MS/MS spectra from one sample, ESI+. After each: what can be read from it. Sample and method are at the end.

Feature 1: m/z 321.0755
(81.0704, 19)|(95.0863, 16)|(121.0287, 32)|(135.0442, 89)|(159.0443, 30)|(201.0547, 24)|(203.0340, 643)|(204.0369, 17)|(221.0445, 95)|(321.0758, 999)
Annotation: Likely formula C19H12O5 ([M+H]+, ion C19H13O5+). Collision energy 27.5.

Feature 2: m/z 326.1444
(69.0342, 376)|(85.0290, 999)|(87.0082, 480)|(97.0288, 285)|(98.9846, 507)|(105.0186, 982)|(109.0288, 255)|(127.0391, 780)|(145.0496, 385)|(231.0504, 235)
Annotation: Likely formula C12H20O9 ([M+NH4]+, ion C12H24NO9+). Likely class: Organooxygen compounds. Collision energy 27.5.
Possible structures for C12H20O9 [M+NH4]+ (probability): CC(C)OC1OC(COC(=O)CC(=O)O)C(O)C(O)C1O (in silico) (15%) | CCCOC1OC(COC(=O)CC(=O)O)C(O)C(O)C1O (in silico) (7%) | something else (78%)

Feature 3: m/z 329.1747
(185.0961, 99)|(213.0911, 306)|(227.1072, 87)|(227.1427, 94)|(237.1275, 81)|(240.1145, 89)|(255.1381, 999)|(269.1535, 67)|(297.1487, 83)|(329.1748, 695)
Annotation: Composition C20H25O4+; not identified further. Collision energy 27.5.

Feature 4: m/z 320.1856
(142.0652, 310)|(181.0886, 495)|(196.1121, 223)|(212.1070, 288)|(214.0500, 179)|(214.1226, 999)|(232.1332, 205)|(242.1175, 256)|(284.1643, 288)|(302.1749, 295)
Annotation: Likely formula C18H25NO4 ([M+H]+, ion C18H26NO4+). Likely class: Indoles and derivatives. Collision energy 27.5.

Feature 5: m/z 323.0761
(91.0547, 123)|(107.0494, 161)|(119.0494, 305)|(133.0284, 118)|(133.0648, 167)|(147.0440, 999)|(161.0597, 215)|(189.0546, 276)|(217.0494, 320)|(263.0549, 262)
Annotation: Likely formula C15H14O8 ([M+H]+, ion C15H15O8+). Collision energy 27.5.
Possible structures for C15H14O8 [M+H]+ (probability): O=C1CC(c2ccc(O)cc2)C2(O1)C(=O)OC1C(O)COC12O (38%) | O=C1OC(CO)(C(=O)C=Cc2ccccc2O)C(=O)OC1CO (3%) | something else (59%)

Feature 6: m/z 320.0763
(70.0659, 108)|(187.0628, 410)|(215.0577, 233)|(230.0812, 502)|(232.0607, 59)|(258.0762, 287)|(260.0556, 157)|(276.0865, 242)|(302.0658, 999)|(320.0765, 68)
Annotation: Likely formula C15H13NO7 ([M+H]+, ion C15H14NO7+). Collision energy 27.5.

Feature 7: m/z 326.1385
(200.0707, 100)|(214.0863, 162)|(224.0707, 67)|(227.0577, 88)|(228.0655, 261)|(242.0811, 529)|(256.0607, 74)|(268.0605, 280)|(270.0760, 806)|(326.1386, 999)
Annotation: Composition C19H20NO4+; not identified further. Collision energy 27.5.

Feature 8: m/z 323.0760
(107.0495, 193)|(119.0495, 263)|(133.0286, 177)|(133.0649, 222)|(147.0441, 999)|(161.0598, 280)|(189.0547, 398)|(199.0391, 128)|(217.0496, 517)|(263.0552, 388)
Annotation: Likely formula C15H14O8 ([M+H]+, ion C15H15O8+). Collision energy 27.5.
Possible structures for C15H14O8 [M+H]+ (probability): O=C1CC(c2ccc(O)cc2)C2(O1)C(=O)OC1C(O)COC12O (38%) | O=C1OC(CO)(C(=O)C=Cc2ccccc2O)C(=O)OC1CO (3%) | something else (59%)

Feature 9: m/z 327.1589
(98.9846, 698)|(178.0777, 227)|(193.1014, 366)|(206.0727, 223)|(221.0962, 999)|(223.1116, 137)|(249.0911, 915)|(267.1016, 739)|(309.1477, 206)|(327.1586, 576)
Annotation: Composition C20H23O4+; not identified further. Collision energy 27.5.

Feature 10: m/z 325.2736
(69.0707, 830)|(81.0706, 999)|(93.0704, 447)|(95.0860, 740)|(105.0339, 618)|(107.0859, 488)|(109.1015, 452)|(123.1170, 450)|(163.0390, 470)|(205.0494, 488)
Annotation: Composition C20H37O3+; not identified further. Collision energy 27.5.

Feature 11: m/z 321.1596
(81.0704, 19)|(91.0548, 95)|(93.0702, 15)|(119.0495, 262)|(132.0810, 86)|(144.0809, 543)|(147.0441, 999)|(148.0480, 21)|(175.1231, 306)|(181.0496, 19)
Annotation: Likely formula C20H20N2O2 ([M+H]+, ion C20H21N2O2+). Collision energy 27.5.
Possible structures for C20H20N2O2 [M+H]+ (probability): CN(CCc1c[nH]c2ccccc12)C(=O)C=Cc1ccc(O)cc1 (in silico) (18%) | something else (82%)

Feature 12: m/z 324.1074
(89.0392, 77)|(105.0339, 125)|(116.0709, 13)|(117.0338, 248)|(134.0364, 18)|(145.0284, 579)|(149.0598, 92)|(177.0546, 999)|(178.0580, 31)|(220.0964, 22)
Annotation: Composition C15H18NO7+; not identified further. Collision energy 27.5.

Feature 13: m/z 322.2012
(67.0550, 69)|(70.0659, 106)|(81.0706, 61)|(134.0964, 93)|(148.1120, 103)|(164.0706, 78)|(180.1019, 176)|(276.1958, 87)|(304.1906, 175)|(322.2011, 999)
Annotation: Composition C18H28NO4+; not identified further. Collision energy 27.5.

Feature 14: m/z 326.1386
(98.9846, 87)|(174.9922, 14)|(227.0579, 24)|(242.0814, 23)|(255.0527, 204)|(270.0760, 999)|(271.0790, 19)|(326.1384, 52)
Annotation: Composition C19H20NO4+; not identified further. Collision energy 27.5.

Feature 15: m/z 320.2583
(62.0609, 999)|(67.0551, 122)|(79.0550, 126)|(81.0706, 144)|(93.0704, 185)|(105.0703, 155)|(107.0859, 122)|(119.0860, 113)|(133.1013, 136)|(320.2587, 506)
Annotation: NAE 18:4, C20H33NO2, [M+H]+; N-acylethanolamine by its class-specific fragments. Collision energy 27.5.

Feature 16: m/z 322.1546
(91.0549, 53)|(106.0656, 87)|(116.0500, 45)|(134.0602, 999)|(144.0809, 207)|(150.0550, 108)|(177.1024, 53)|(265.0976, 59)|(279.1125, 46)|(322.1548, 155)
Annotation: Likely formula C19H19N3O2 ([M+H]+, ion C19H20N3O2+). Collision energy 27.5.

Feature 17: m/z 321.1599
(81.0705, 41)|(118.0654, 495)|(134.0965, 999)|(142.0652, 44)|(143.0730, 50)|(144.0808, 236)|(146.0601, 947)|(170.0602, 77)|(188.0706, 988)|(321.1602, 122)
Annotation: Composition C20H21N2O2+; not identified further. Collision energy 27.5.

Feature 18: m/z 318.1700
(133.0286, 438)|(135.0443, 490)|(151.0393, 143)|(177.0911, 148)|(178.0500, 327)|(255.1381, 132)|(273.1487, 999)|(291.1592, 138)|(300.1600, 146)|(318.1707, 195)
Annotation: Composition C18H24NO4+; not identified further. Collision energy 27.5.

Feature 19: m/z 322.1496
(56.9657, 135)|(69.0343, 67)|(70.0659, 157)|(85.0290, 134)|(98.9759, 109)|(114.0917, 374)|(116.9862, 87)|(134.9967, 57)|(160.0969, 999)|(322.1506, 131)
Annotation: Likely formula C13H23NO8 ([M+H]+, ion C13H24NO8+). Collision energy 27.5.
Possible structures for C13H23NO8 [M+H]+ (probability): O=C(O)C1CCCN1CCOC1OC(CO)C(O)C(O)C1O (in silico) (15%) | something else (85%)

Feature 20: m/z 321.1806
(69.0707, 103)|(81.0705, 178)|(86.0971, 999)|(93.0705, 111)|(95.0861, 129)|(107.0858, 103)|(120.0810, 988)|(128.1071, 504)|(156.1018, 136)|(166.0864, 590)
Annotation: Likely formula C17H24N2O4 ([M+H]+, ion C17H25N2O4+). Likely class: Carboxylic acids and derivatives. Collision energy 27.5.
Possible structures for C17H24N2O4 [M+H]+ (probability): CCC(C)C(NC(C)=O)C(=O)NC(Cc1ccccc1)C(=O)O (in silico) (11%) | CC(=O)NC(CC(C)C)C(=O)NC(Cc1ccccc1)C(=O)O (6%) | something else (83%)

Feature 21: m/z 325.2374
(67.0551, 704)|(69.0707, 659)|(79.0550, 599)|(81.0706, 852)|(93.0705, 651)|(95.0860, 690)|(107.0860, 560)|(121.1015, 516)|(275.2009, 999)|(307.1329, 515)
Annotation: Composition C19H33O4+; not identified further. Collision energy 27.5.

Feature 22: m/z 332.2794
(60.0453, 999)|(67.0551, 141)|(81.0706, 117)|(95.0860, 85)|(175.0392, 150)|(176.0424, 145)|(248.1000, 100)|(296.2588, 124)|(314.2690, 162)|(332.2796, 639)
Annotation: Likely formula C18H37NO4 ([M+H]+, ion C18H38NO4+). Collision energy 27.5.
Possible structures for C18H37NO4 [M+H]+ (probability): OCC(O)CCCCCCCCCCC1CCC(O)C(CO)N1 (14%) | something else (86%)

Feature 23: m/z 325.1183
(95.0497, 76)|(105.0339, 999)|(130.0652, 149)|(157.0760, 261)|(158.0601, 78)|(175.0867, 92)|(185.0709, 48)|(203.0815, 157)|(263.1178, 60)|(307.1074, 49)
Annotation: Likely formula C18H16N2O4 ([M+H]+, ion C18H17N2O4+). Collision energy 27.5.
Possible structures for C18H16N2O4 [M+H]+ (probability): O=C(O)C1CC2(O)c3ccccc3NC2N1C(=O)c1ccccc1 (29%) | 2-benzamido-3-(1-hydroxyindol-3-yl)propanoic acid, O=C(NC(Cc1cn(O)c2ccccc12)C(=O)O)c1ccccc1 (12%) | 2-benzamido-3-(5-hydroxy-1H-indol-3-yl)propanoic acid, O=C(NC(Cc1c[nH]c2ccc(O)cc12)C(=O)O)c1ccccc1 (9%) | 2-benzamido-3-(2-oxo-1,3-dihydroindol-3-yl)propanoic acid, O=C(NC(CC1C(=O)Nc2ccccc21)C(=O)O)c1ccccc1 (6%) | something else (44%)

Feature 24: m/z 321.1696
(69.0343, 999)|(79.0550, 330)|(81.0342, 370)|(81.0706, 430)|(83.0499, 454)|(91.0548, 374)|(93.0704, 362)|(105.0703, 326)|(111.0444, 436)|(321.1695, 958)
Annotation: Composition C18H25O5+; not identified further. Collision energy 27.5.

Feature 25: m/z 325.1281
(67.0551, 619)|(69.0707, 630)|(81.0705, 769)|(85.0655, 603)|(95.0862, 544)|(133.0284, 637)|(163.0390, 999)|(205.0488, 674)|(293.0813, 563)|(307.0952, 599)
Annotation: Likely formula C16H20O7 ([M+H]+, ion C16H21O7+). Collision energy 27.5.

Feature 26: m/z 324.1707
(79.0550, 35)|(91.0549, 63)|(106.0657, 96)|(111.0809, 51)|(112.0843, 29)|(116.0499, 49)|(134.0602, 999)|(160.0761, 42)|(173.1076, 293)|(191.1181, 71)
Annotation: Likely formula C19H21N3O2 ([M+H]+, ion C19H22N3O2+). Collision energy 27.5.

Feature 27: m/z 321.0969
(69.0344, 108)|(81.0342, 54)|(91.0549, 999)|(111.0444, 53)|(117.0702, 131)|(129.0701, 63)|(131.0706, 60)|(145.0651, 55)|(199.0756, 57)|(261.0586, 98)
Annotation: Composition C16H17O7+; not identified further. Collision energy 27.5.

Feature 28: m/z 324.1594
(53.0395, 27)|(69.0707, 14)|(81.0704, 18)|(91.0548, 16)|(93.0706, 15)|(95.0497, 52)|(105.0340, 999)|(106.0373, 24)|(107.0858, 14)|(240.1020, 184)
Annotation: Likely formula C20H21NO3 ([M+H]+, ion C20H22NO3+). Collision energy 27.5.
Possible structures for C20H21NO3 [M+H]+ (probability): CC(C=O)=CCOc1ccc(CCNC(=O)c2ccccc2)cc1 (6%) | CC(C)CC(=O)Oc1ccc(C=CNC(=O)c2ccccc2)cc1 (in silico) (4%) | something else (90%)

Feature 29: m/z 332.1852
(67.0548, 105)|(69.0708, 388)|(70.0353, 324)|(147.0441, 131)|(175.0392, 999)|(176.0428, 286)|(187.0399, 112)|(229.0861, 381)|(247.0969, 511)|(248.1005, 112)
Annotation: Likely formula C19H22O4 ([M+NH4]+, ion C19H26NO4+). Likely class: Coumarins and derivatives. Collision energy 27.5.
Possible structures for C19H22O4 [M+NH4]+ (probability): Anisocoumarin E, CC(C)=CCOc1ccc2ccc(=O)oc2c1CC(=O)C(C)C (17%) | CC(C)=CCOc1ccc2ccc(=O)oc2c1CC1OC1(C)C (4%) | something else (79%)

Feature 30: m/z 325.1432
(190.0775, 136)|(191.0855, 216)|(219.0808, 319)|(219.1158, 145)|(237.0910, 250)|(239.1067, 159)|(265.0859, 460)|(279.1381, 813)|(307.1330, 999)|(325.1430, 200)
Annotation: Composition C20H21O4+; not identified further. Collision energy 27.5.

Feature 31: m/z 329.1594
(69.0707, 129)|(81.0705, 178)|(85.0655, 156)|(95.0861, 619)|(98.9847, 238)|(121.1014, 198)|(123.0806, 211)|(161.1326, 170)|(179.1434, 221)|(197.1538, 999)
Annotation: Likely formula C16H24O7 ([M+H]+, ion C16H25O7+). Collision energy 27.5.

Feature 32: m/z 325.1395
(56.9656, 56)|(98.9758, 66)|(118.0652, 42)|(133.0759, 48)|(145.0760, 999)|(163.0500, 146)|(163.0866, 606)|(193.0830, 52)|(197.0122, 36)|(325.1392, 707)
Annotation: Likely formula C15H20N2O6 ([M+H]+, ion C15H21N2O6+). Likely class: Organooxygen compounds. Collision energy 27.5.
Possible structures for C15H20N2O6 [M+H]+ (probability): Cc1ccc2nc(COC3OC(CO)C(O)C(O)C3O)[nH]c2c1 (in silico) (14%) | something else (86%)

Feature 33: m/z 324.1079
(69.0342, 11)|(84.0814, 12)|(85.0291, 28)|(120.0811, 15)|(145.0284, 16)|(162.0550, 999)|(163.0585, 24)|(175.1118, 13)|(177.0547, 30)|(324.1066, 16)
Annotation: Composition C15H18NO7+; not identified further. Collision energy 27.5.

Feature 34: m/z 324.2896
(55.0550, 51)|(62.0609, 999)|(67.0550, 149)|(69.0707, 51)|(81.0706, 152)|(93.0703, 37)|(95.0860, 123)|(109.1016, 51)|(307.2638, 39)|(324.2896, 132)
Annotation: [M+H]+ of NAE 18:2, C20H37NO2. Collision energy 27.5.

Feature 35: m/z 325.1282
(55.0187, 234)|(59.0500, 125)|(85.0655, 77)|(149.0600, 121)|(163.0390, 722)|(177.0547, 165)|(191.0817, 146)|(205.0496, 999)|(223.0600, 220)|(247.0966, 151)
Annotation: Likely formula C16H20O7 ([M+H]+, ion C16H21O7+). Collision energy 27.5.

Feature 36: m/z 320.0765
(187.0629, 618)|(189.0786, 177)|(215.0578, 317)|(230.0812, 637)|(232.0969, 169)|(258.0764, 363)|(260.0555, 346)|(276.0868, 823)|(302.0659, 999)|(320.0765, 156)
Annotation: Likely formula C15H13NO7 ([M+H]+, ion C15H14NO7+). Collision energy 27.5.

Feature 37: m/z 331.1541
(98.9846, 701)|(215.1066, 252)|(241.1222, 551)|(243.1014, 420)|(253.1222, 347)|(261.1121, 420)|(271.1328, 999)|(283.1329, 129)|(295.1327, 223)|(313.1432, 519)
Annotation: Composition C19H23O5+; not identified further. Collision energy 27.5.

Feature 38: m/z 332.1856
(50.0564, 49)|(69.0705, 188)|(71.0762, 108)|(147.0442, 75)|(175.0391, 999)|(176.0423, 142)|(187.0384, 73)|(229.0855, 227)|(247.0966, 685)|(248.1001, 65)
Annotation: Likely formula C19H22O4 ([M+NH4]+, ion C19H26NO4+). Likely class: Coumarins and derivatives. Collision energy 27.5.
Possible structures for C19H22O4 [M+NH4]+ (probability): Anisocoumarin E, CC(C)=CCOc1ccc2ccc(=O)oc2c1CC(=O)C(C)C (17%) | CC(C)=CCOc1ccc2ccc(=O)oc2c1CC1OC1(C)C (4%) | something else (79%)

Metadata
Species named by the depositors: Citrus trifoliata
Acquired on: Q Exactive
Project: Reference metabolome of Citrus trifoliata, several tissues, redundant spectra removed
